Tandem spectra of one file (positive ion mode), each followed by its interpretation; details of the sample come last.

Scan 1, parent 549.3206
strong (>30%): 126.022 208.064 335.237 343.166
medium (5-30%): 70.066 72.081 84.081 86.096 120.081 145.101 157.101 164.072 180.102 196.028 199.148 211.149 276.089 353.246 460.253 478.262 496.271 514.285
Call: Ion C26H49N2O8S+, likely [M+NH4]+ of C26H45NO8S; structure open. Likely class: Steroids and steroid derivatives. Confidence 0.95. Retention 3.4 min.
Peak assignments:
- 514.285: C26H44NO7S+ (loss of H2O + NH3)
- 496.271: C26H42NO6S+ (loss of 2 H2O + NH3)
- 478.262: C26H40NO5S+ (loss of H9NO3)
- 460.253: C26H38NO4S+ (loss of H11NO4)
- 276.089: C11H18NO5S+
- 211.149: C16H19+
- 208.064: C7H14NO4S+
- 199.148: C15H19+
- 196.028: C5H10NO5S+
- 180.102: C10H14NO2+
- 164.072: C9H10NO2+
- 157.101: C12H13+
- 145.101: C11H13+
- 126.022: C2H8NO3S+
- 120.081: C8H10N+
- 86.096: C5H12N+
- 84.081: C5H10N+
- 72.081: C4H10N+
- 70.066: C4H8N+
Structure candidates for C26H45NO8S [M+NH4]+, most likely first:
- CC(CCC(=O)NCCS(=O)(=O)O)C1CCC2C3C(O)CC4C(O)C(O)CCC4(C)C3CC(O)C12C: 8%
- CC(CCC(=O)NCCS(=O)(=O)O)C1CCC2(O)C3C(O)CC4CC(O)CC(O)C4(C)C3CCC12C: 7%
- not listed: 85%

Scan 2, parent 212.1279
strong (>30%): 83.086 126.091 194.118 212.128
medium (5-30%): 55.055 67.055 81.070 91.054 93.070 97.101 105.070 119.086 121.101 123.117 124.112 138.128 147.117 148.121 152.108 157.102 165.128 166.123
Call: The ion is C11H18NO3+. Confidence 1.00. Retention 3.3 min.
Peak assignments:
- 212.128: C11H18NO3+ (precursor)
- 194.118: C11H16NO2+ (loss of H2O)
- 166.123: C10H16NO+ (loss of CH2O2)
- 152.108: C9H14NO+ (loss of C2H4O2)
- 138.128: C9H16N+ (loss of C2H2O3)
- 126.091: C7H12NO+ (loss of C4H6O2)
- 124.112: C8H14N+ (loss of C3H4O3)
- 123.117: C9H15+ (loss of C2H3NO3)
- 121.101: C9H13+ (loss of C2H5NO3)
- 119.086: C9H11+ (loss of C2H7NO3)
- 105.070: C8H9+ (loss of C3H9NO3)
- 97.101: C7H13+ (loss of C4H5NO3)
- 93.070: C7H9+ (loss of C4H9NO3)
- 91.054: C7H7+ (loss of C4H11NO3)
- 83.086: C6H11+ (loss of C5H7NO3)
- 81.070: C6H9+ (loss of C5H9NO3)
- 67.055: C5H7+ (loss of C6H11NO3)
- 55.055: C4H7+ (loss of C7H11NO3)

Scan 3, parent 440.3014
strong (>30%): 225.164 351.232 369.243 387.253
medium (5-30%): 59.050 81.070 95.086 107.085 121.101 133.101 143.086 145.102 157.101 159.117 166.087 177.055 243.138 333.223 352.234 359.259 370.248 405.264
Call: Ion C24H42NO6+, likely [M+NH4]+ of C24H38O6; structure open. Likely class: Steroids and steroid derivatives. Confidence 0.98. Retention 4.3 min.
Peak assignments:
- 405.264: C24H37O5+ (loss of H2O + NH3)
- 387.253: C24H35O4+ (loss of 2 H2O + NH3)
- 369.243: C24H33O3+ (loss of H9NO3)
- 359.259: C23H35O3+ (loss of CH7NO3)
- 351.232: C24H31O2+ (loss of H11NO4)
- 225.164: C17H21+
- 177.055: C10H9O3+
- 166.087: C9H12NO2+
- 159.117: C12H15+
- 157.101: C12H13+
- 145.102: C11H13+
- 143.086: C11H11+
- 133.101: C10H13+
- 121.101: C9H13+
- 107.085: C8H11+
- 95.086: C7H11+
- 81.070: C6H9+
- 59.050: C3H7O+
Structure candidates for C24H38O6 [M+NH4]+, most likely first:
- CC(CCC(=O)O)C1CCC2C3C(O)CC4CC(O)CCC4(C)C3C(O)C(=O)C12C: 8%
- CC(CCC(=O)O)C1CCC2C3C(O)C(=O)C4CC(O)CCC4(C)C3CC(O)C12C: 5%
- CC(CCC(=O)O)C1CCC2C3C(O)CC4CC(O)CCC4(C)C3CC(=O)OC12C: 3%
- not listed: 84%

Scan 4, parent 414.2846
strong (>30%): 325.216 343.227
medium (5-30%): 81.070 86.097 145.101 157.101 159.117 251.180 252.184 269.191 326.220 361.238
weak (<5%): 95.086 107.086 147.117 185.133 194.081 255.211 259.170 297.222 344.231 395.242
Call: Ion C22H40NO6+, likely [M+NH4]+ of C22H36O6; structure open. Likely class: Steroids and steroid derivatives. Confidence 0.93. Retention 3.5 min.
Peak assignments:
- 361.238: C22H33O4+ (loss of 2 H2O + NH3)
- 343.227: C22H31O3+ (loss of H9NO3)
- 325.216: C22H29O2+ (loss of H11NO4)
- 297.222: C21H29O+ (loss of CH11NO5)
- 269.191: C19H25O+ (loss of C3H15NO5)
- 255.211: C19H27+ (loss of C3H13NO6)
- 251.180: C19H23+ (loss of C3H17NO6)
- 194.081: C10H12NO3+
- 159.117: C12H15+
- 157.101: C12H13+
- 147.117: C11H15+
- 145.101: C11H13+
- 95.086: C7H11+
- 81.070: C6H9+

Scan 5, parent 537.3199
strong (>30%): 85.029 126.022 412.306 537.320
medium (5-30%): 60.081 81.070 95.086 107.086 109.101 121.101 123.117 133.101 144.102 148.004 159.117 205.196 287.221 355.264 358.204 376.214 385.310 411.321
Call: Ion C25H49N2O8S+, likely [M+H]+ of C25H48N2O8S; structure open. Likely class: Fatty Acyls. Confidence 0.96. Retention 4.3 min.
Peak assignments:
- 537.320: C25H49N2O8S+ (precursor)
- 412.306: C23H42NO5+ (loss of C2H7NO3S)
- 411.321: C23H43N2O4+ (loss of C2H6O4S)
- 376.214: C18H34NO5S+ (loss of C7H15NO3)
- 358.204: C18H32NO4S+ (loss of C7H17NO4)
- 355.264: C24H35O2+ (loss of CH14N2O6S)
- 287.221: C16H31O4+
- 205.196: C15H25+
- 159.117: C12H15+
- 144.102: C7H14NO2+
- 133.101: C10H13+
- 126.022: C2H8NO3S+
- 123.117: C9H15+
- 121.101: C9H13+
- 109.101: C8H13+
- 107.086: C8H11+
- 95.086: C7H11+
- 85.029: C4H5O2+
- 81.070: C6H9+
- 60.081: C3H10N+
Structure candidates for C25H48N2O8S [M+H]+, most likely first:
- C[N+](C)(C)CC(CC(=O)[O-])OC(=O)CCCCCCCCCCCCCCC(=O)NCCS(=O)(=O)O (in silico): 21%
- not listed: 79%

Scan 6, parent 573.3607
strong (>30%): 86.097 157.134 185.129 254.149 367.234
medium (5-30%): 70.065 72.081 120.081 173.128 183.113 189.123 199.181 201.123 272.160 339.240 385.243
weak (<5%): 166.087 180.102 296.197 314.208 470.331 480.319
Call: Ion C26H49N6O8+, likely [M+H]+ of C26H48N6O8; structure open. Likely class: Polypeptides. Confidence 0.99. Retention 3.3 min.
Peak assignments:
- 339.240: C17H31N4O3+
- 314.208: C15H28N3O4+
- 296.197: C15H26N3O3+
- 272.160: C12H22N3O4+
- 254.149: C12H20N3O3+
- 201.123: C9H17N2O3+
- 199.181: C11H23N2O+
- 189.123: C8H17N2O3+
- 185.129: C9H17N2O2+
- 183.113: C9H15N2O2+
- 180.102: C10H14NO2+
- 173.128: C8H17N2O2+
- 157.134: C8H17N2O+
- 120.081: C8H10N+
- 86.097: C5H12N+
- 72.081: C4H10N+
- 70.065: C4H8N+

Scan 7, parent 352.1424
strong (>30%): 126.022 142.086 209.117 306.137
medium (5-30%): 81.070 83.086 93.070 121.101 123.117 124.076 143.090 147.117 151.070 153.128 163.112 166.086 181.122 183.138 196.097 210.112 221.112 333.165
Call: Ion C14H26NO7S+, likely [M+H]+ of C14H25NO7S; structure open. Likely class: Fatty Acyls. Confidence 0.96. Retention 3.3 min.
Peak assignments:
- 306.137: C13H24NO5S+ (loss of CH2O2)
- 210.112: C11H16NO3+ (loss of C3H10O4S)
- 209.117: C12H17O3+ (loss of C2H9NO4S)
- 196.097: C10H14NO3+ (loss of C4H12O4S)
- 183.138: C11H19O2+ (loss of C3H7NO5S)
- 181.122: C11H17O2+ (loss of C3H9NO5S)
- 166.086: C9H12NO2+ (loss of C5H14O5S)
- 163.112: C11H15O+ (loss of C3H11NO6S)
- 153.128: C10H17O+ (loss of C4H9NO6S)
- 147.117: C11H15+
- 142.086: C7H12NO2+
- 126.022: C2H8NO3S+
- 124.076: C7H10NO+
- 123.117: C9H15+
- 121.101: C9H13+
- 93.070: C7H9+
- 83.086: C6H11+
- 81.070: C6H9+

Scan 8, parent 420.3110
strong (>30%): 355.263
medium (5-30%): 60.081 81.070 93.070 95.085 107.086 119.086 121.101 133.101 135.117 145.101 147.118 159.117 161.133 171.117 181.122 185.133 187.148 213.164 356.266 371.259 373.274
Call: The ion is C25H42NO4+. Confidence 0.99. Retention 4.3 min.
Peak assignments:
- 373.274: C24H37O3+ (loss of CH5NO)
- 371.259: C24H35O3+ (loss of CH7NO)
- 355.263: C24H35O2+ (loss of CH7NO2)
- 213.164: C16H21+
- 187.148: C14H19+
- 185.133: C14H17+
- 181.122: C11H17O2+
- 171.117: C13H15+
- 161.133: C12H17+
- 159.117: C12H15+
- 147.118: C11H15+
- 145.101: C11H13+
- 135.117: C10H15+
- 133.101: C10H13+
- 121.101: C9H13+
- 119.086: C9H11+
- 107.086: C8H11+
- 95.085: C7H11+
- 93.070: C7H9+
- 81.070: C6H9+

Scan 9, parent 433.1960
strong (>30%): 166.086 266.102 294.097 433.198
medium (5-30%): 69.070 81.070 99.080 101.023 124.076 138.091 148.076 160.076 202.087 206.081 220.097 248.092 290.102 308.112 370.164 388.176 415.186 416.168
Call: The ion is C22H29N2O7+. Confidence 0.92. Retention 4.0 min.
Peak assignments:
- 433.198: C22H29N2O7+ (precursor)
- 416.168: C22H26NO7+ (loss of NH3)
- 415.186: C22H27N2O6+ (loss of H2O)
- 388.176: C21H26NO6+ (loss of CH3NO)
- 370.164: C21H24NO5+ (loss of CH5NO2)
- 308.112: C15H18NO6+ (loss of C7H11NO)
- 294.097: C14H16NO6+ (loss of C8H13NO)
- 290.102: C15H16NO5+ (loss of C7H13NO2)
- 266.102: C13H16NO5+ (loss of C9H13NO2)
- 248.092: C13H14NO4+ (loss of C9H15NO3)
- 220.097: C12H14NO3+
- 206.081: C11H12NO3+
- 202.087: C12H12NO2+
- 166.086: C9H12NO2+
- 160.076: C10H10NO+
- 148.076: C9H10NO+
- 138.091: C8H12NO+
- 124.076: C7H10NO+
- 101.023: C4H5O3+
- 99.080: C6H11O+
- 81.070: C6H9+
- 69.070: C5H9+

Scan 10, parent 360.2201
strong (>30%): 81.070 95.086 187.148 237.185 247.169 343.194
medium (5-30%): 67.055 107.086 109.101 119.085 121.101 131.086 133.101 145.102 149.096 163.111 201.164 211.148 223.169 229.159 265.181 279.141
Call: Ion formula probably C18H34NO4S+. Confidence 0.76. Retention 4.3 min.
Peak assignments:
- 343.194: C18H31O4S+ (loss of NH3)
- 279.141: C16H23O2S+ (loss of C2H11NO2)
- 265.181: C16H25O3+ (loss of C2H9NOS)
- 247.169: C16H23O2+ (loss of C2H11NO2S)
- 237.185: C15H25O2+ (loss of C3H9NO2S)
- 229.159: C16H21O+ (loss of C2H13NO3S)
- 223.169: C14H23O2+ (loss of C4H11NO2S)
- 211.148: C16H19+ (loss of C2H15NO4S)
- 201.164: C15H21+ (loss of C3H13NO4S)
- 187.148: C14H19+ (loss of C4H15NO4S)
- 163.111: C11H15O+ (loss of C7H19NO3S)
- 149.096: C10H13O+
- 145.102: C11H13+
- 133.101: C10H13+
- 131.086: C10H11+
- 121.101: C9H13+
- 119.085: C9H11+
- 109.101: C8H13+
- 107.086: C8H11+
- 95.086: C7H11+
- 81.070: C6H9+
- 67.055: C5H7+

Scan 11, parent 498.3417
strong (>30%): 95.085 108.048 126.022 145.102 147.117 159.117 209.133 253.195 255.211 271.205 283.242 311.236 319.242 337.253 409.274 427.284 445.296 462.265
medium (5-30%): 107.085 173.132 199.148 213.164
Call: The ion is C27H48NO7+. Likely class: Steroids and steroid derivatives. Confidence 0.92. Retention 4.3 min.
Peak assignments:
- 445.296: C27H41O5+ (loss of 2 H2O + NH3)
- 427.284: C27H39O4+ (loss of H9NO3)
- 409.274: C27H37O3+ (loss of H11NO4)
- 337.253: C24H33O+ (loss of C3H15NO6)
- 319.242: C24H31+ (loss of C3H17NO7)
- 271.205: C19H27O+
- 255.211: C19H27+
- 253.195: C19H25+
- 213.164: C16H21+
- 209.133: C16H17+
- 199.148: C15H19+
- 173.132: C13H17+
- 159.117: C12H15+
- 147.117: C11H15+
- 145.102: C11H13+
- 107.085: C8H11+
- 95.085: C7H11+

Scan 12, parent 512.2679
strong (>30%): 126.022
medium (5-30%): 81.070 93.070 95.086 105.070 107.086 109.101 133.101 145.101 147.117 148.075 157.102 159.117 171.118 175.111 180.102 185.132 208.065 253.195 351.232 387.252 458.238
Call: Ion C26H42NO7S+, likely [M+H]+ of C26H41NO7S; structure open. Likely class: Steroids and steroid derivatives. Confidence 0.82. Retention 3.9 min.
Peak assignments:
- 458.238: C26H36NO4S+ (loss of 3 H2O)
- 387.252: C24H35O4+ (loss of C2H7NO3S)
- 351.232: C24H31O2+ (loss of C2H11NO5S)
- 253.195: C19H25+
- 208.065: C7H14NO4S+
- 185.132: C14H17+
- 180.102: C10H14NO2+
- 175.111: C12H15O+
- 171.118: C13H15+
- 159.117: C12H15+
- 157.102: C12H13+
- 148.075: C9H10NO+
- 147.117: C11H15+
- 145.101: C11H13+
- 133.101: C10H13+
- 126.022: C2H8NO3S+
- 109.101: C8H13+
- 107.086: C8H11+
- 105.070: C8H9+
- 95.086: C7H11+
- 93.070: C7H9+
- 81.070: C6H9+

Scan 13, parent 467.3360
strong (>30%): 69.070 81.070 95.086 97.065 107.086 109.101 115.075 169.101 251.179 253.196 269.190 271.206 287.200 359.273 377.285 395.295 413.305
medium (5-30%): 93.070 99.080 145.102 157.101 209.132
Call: Ion C27H47O6+, likely [M+H]+ of C27H46O6; structure open. Likely class: Steroids and steroid derivatives. Confidence 0.91. Retention 3.8 min.
Peak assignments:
- 413.305: C27H41O3+ (loss of 3 H2O)
- 395.295: C27H39O2+ (loss of H8O4)
- 377.285: C27H37O+ (loss of H10O5)
- 253.196: C19H25+
- 251.179: C19H23+
- 209.132: C16H17+
- 169.101: C13H13+
- 157.101: C12H13+
- 145.102: C11H13+
- 115.075: C6H11O2+
- 109.101: C8H13+
- 107.086: C8H11+
- 99.080: C6H11O+
- 97.065: C6H9O+
- 95.086: C7H11+
- 93.070: C7H9+
- 81.070: C6H9+
- 69.070: C5H9+
Structure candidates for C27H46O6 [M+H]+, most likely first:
- CC(C(O)CCC(C)(O)CO)C1C(O)CC2C3CC=C4CC(O)CCC4(C)C3C(O)CC21C (in silico): 10%
- CC(C)(O)CCC(O)C(C)(O)C1CCC2=C3CC(O)C4CC(O)C(O)CC4(C)C3CCC21C: 7%
- not listed: 83%

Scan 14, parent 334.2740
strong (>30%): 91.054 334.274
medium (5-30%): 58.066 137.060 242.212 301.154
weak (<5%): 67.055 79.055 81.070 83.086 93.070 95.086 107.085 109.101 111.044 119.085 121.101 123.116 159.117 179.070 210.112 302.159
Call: Ion C21H36NO2+, likely [M]+ of C21H36NO2; structure open. Likely class: Benzene and substituted derivatives. Confidence 0.92. Retention 4.4 min.
Peak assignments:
- 334.274: C21H36NO2+ (precursor)
- 242.212: C14H28NO2+ (loss of C7H8)
- 137.060: C8H9O2+ (loss of C13H27N)
- 119.085: C9H11+
- 109.101: C8H13+
- 95.086: C7H11+
- 91.054: C7H7+
- 81.070: C6H9+
- 58.066: C3H8N+
Structure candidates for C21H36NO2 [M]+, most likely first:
- C[N+](C)(CCCCCCCCCCCC(=O)O)Cc1ccccc1 (in silico): 22%
- not listed: 78%

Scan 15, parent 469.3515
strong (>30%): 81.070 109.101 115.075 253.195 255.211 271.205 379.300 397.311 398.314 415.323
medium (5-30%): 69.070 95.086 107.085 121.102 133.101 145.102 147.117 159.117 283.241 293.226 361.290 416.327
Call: Ion C27H49O6+, likely [M+H]+ of C27H48O6; structure open. Likely class: Steroids and steroid derivatives. Confidence 0.89. Retention 4.4 min.
Peak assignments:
- 415.323: C27H43O3+ (loss of 3 H2O)
- 397.311: C27H41O2+ (loss of H8O4)
- 379.300: C27H39O+ (loss of H10O5)
- 255.211: C19H27+
- 253.195: C19H25+
- 159.117: C12H15+
- 147.117: C11H15+
- 145.102: C11H13+
- 133.101: C10H13+
- 121.102: C9H13+
- 115.075: C6H11O2+
- 109.101: C8H13+
- 107.085: C8H11+
- 95.086: C7H11+
- 81.070: C6H9+
- 69.070: C5H9+

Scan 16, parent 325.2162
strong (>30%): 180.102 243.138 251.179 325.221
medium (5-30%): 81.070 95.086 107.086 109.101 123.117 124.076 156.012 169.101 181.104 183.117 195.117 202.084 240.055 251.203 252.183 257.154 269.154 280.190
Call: The ion is C22H29O2+. Confidence 0.92. Retention 4.1 min.
Peak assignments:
- 269.154: C18H21O2+ (loss of C4H8)
- 257.154: C17H21O2+ (loss of C5H8)
- 251.179: C19H23+ (loss of C3H6O2)
- 243.138: C16H19O2+ (loss of C6H10)
- 195.117: C15H15+ (loss of C7H14O2)
- 183.117: C14H15+ (loss of C8H14O2)
- 169.101: C13H13+ (loss of C9H16O2)
- 123.117: C9H15+
- 109.101: C8H13+
- 107.086: C8H11+
- 95.086: C7H11+
- 81.070: C6H9+

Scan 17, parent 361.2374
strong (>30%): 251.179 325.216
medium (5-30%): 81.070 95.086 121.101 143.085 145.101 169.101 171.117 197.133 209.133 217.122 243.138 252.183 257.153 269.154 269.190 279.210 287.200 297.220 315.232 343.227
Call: The ion is C22H33O4+. Confidence 1.00. Retention 4.1 min.
Peak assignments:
- 343.227: C22H31O3+ (loss of H2O)
- 325.216: C22H29O2+ (loss of 2 H2O)
- 315.232: C21H31O2+ (loss of CH2O2)
- 297.220: C21H29O+ (loss of CH2O2 + H2O)
- 287.200: C19H27O2+ (loss of C3H6O2)
- 279.210: C21H27+ (loss of CH6O4)
- 269.190: C19H25O+ (loss of C3H8O3)
- 257.153: C17H21O2+ (loss of C5H12O2)
- 251.179: C19H23+ (loss of C3H10O4)
- 243.138: C16H19O2+ (loss of C6H14O2)
- 217.122: C14H17O2+ (loss of C8H16O2)
- 197.133: C15H17+ (loss of C7H16O4)
- 171.117: C13H15+ (loss of C9H18O4)
- 169.101: C13H13+ (loss of C9H20O4)
- 145.101: C11H13+
- 143.085: C11H11+
- 121.101: C9H13+
- 95.086: C7H11+
- 81.070: C6H9+

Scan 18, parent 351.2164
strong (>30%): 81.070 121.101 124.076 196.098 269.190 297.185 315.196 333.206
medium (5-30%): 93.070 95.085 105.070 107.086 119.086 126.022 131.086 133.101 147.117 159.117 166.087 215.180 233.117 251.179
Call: Level 4: C20H31O5+. Retention 3.3 min.
Peak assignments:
- 333.206: C20H29O4+ (loss of H2O)
- 315.196: C20H27O3+ (loss of 2 H2O)
- 297.185: C20H25O2+ (loss of 3 H2O)
- 269.190: C19H25O+ (loss of CH6O4)
- 251.179: C19H23+ (loss of CH8O5)
- 233.117: C14H17O3+ (loss of C6H14O2)
- 215.180: C16H23+ (loss of C4H8O5)
- 159.117: C12H15+ (loss of C8H16O5)
- 147.117: C11H15+
- 133.101: C10H13+
- 131.086: C10H11+
- 121.101: C9H13+
- 119.086: C9H11+
- 107.086: C8H11+
- 105.070: C8H9+
- 95.085: C7H11+
- 93.070: C7H9+
- 81.070: C6H9+

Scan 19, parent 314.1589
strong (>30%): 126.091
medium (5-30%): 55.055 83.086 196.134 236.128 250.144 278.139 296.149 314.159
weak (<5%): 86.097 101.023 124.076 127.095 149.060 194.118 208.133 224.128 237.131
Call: The ion is C15H24NO6+. Likely class: Carboxylic acids and derivatives. Confidence 0.97. Retention 3.3 min.
Peak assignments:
- 314.159: C15H24NO6+ (precursor)
- 296.149: C15H22NO5+ (loss of H2O)
- 278.139: C15H20NO4+ (loss of 2 H2O)
- 250.144: C14H20NO3+ (loss of CH2O2 + H2O)
- 236.128: C13H18NO3+ (loss of C2H6O3)
- 196.134: C11H18NO2+ (loss of C4H6O4)
- 126.091: C7H12NO+ (loss of C8H12O5)
- 83.086: C6H11+
- 55.055: C4H7+

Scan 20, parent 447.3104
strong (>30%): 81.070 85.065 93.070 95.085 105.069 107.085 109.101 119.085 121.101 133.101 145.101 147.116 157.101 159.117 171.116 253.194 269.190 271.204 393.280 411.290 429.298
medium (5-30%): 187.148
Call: The ion is C27H43O5+. Confidence 1.00. Retention 4.2 min.
Peak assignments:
- 429.298: C27H41O4+ (loss of H2O)
- 411.290: C27H39O3+ (loss of 2 H2O)
- 393.280: C27H37O2+ (loss of 3 H2O)
- 269.190: C19H25O+ (loss of C8H18O4)
- 253.194: C19H25+ (loss of C8H18O5)
- 187.148: C14H19+
- 171.116: C13H15+
- 159.117: C12H15+
- 157.101: C12H13+
- 147.116: C11H15+
- 145.101: C11H13+
- 133.101: C10H13+
- 121.101: C9H13+
- 119.085: C9H11+
- 109.101: C8H13+
- 107.085: C8H11+
- 105.069: C8H9+
- 95.085: C7H11+
- 93.070: C7H9+
- 85.065: C5H9O+
- 81.070: C6H9+

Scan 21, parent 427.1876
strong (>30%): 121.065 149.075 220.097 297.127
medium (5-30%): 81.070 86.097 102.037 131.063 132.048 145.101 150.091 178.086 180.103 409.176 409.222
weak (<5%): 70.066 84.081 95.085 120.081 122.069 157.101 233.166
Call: Ion C20H31N2O6S+, likely [M+H]+ of C20H30N2O6S; structure open. Likely class: Fatty Acyls. Confidence 0.93. Retention 3.5 min.
Peak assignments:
- 297.127: C14H21N2O3S+ (loss of C6H10O3)
- 233.166: C14H21N2O+ (loss of C6H10O5S)
- 220.097: C12H14NO3+
- 180.103: C10H14NO2+
- 178.086: C10H12NO2+
- 157.101: C12H13+
- 150.091: C9H12NO+
- 149.075: C5H13N2OS+
- 145.101: C11H13+
- 132.048: C5H10NOS+
- 131.063: C5H11N2S+
- 121.065: C8H9O+
- 120.081: C8H10N+
- 102.037: C4H8NS+
- 95.085: C7H11+
- 86.097: C5H12N+
- 84.081: C5H10N+
- 81.070: C6H9+
- 70.066: C4H8N+

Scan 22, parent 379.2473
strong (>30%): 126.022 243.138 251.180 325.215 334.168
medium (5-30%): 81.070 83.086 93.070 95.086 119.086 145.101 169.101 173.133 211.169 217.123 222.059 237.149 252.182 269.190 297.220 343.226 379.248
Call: The ion is C22H35O5+. Likely class: Steroids and steroid derivatives. Confidence 0.99. Retention 4.1 min.
Peak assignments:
- 379.248: C22H35O5+ (precursor)
- 343.226: C22H31O3+ (loss of 2 H2O)
- 325.215: C22H29O2+ (loss of 3 H2O)
- 297.220: C21H29O+ (loss of CH6O4)
- 269.190: C19H25O+ (loss of C3H10O4)
- 251.180: C19H23+ (loss of C3H12O5)
- 237.149: C14H21O3+ (loss of C8H14O2)
- 217.123: C14H17O2+ (loss of C8H18O3)
- 211.169: C13H23O2+ (loss of C9H12O3)
- 173.133: C13H17+
- 169.101: C13H13+
- 145.101: C11H13+
- 119.086: C9H11+
- 95.086: C7H11+
- 93.070: C7H9+
- 83.086: C6H11+
- 81.070: C6H9+

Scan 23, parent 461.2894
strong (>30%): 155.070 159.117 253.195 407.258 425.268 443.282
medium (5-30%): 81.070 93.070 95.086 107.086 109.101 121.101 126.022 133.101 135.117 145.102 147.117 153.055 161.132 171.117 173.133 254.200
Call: The ion is C27H41O6+. Likely class: Steroids and steroid derivatives. Confidence 0.99. Retention 4.4 min.
Peak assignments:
- 443.282: C27H39O5+ (loss of H2O)
- 425.268: C27H37O4+ (loss of 2 H2O)
- 407.258: C27H35O3+ (loss of 3 H2O)
- 253.195: C19H25+
- 173.133: C13H17+
- 171.117: C13H15+
- 161.132: C12H17+
- 159.117: C12H15+
- 155.070: C8H11O3+
- 153.055: C8H9O3+
- 147.117: C11H15+
- 145.102: C11H13+
- 135.117: C10H15+
- 133.101: C10H13+
- 121.101: C9H13+
- 109.101: C8H13+
- 107.086: C8H11+
- 95.086: C7H11+
- 93.070: C7H9+
- 81.070: C6H9+

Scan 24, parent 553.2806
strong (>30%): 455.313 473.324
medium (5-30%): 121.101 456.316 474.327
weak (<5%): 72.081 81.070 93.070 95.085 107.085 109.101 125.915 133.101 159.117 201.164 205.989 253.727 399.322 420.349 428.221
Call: Ion C27H46NaO8S+, likely [M+Na]+ of C27H46O8S; structure open. Likely class: Steroids and steroid derivatives. Confidence 0.98. Retention 4.3 min.
Peak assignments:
- 473.324: C27H46NaO5+ (loss of SO3)
- 455.313: C27H44NaO4+ (loss of H2O4S)
- 121.101: C9H13+
- 95.085: C7H11+

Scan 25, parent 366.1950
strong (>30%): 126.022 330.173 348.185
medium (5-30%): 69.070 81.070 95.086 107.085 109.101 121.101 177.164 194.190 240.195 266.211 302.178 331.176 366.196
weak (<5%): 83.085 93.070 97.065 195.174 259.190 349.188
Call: Ion C16H32NO6S+, likely [M+H]+ of C16H31NO6S; structure open. Likely class: Fatty Acyls. Confidence 1.00. Retention 4.1 min.
Peak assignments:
- 366.196: C16H32NO6S+ (precursor)
- 348.185: C16H30NO5S+ (loss of H2O)
- 330.173: C16H28NO4S+ (loss of 2 H2O)
- 302.178: C15H28NO3S+ (loss of CH2O2 + H2O)
- 266.211: C16H28NO2+ (loss of H4O4S)
- 259.190: C14H27O4+ (loss of C2H5NO2S)
- 240.195: C14H26NO2+ (loss of C2H6O4S)
- 194.190: C13H24N+ (loss of C3H8O6S)
- 177.164: C13H21+ (loss of C3H11NO6S)
- 126.022: C2H8NO3S+
- 121.101: C9H13+
- 109.101: C8H13+
- 107.085: C8H11+
- 95.086: C7H11+
- 81.070: C6H9+
- 69.070: C5H9+
Structure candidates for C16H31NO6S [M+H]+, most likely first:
- O=C(O)CCCCCCCCCCCCC(=O)NCCS(=O)(=O)O (in silico): 18%
- not listed: 82%
